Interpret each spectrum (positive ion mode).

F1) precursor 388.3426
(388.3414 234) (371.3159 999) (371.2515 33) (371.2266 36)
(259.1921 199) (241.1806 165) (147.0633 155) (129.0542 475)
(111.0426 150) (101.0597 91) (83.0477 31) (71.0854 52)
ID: Ion formula C22H46NO4+; adduct and structure open. Another ion of the same compound would help confirm this. RT 245 s.

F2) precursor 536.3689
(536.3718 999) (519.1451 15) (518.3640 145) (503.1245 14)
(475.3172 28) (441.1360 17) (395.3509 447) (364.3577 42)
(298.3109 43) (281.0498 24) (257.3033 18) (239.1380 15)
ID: Lipid: LPE 22:1 (C27H54NO7P, [M+H]+). RT 215 s.

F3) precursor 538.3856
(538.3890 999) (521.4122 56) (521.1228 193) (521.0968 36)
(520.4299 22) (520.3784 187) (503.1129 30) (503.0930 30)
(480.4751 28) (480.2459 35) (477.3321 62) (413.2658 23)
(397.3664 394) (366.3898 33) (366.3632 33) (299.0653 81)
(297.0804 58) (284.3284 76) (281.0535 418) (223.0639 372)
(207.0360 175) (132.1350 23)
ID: LPE 22:0, C27H56NO7P, [M+H]+; lysophosphatidylethanolamine by its class-specific fragments. RT 264 s.

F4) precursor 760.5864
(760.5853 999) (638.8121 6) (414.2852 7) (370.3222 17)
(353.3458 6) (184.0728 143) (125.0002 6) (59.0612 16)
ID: [M+H]+ of PC 34:1, C42H82NO8P (rule-based lipid annotation). Sum composition; the individual chains are not resolved. RT 233 s.

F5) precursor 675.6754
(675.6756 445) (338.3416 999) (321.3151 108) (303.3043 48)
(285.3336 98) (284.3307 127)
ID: Ion formula C44H87N2O2+; adduct and structure open. RT 272 s.

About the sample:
Species: Mus musculus
Study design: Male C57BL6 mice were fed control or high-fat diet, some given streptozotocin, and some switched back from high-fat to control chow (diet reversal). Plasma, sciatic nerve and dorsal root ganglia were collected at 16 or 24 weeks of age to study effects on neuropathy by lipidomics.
Strain: C57BL/6
Treatment: high-fat diet, diet reversed to control
Material: sciatic nerve
Time: 24 weeks of age
Study: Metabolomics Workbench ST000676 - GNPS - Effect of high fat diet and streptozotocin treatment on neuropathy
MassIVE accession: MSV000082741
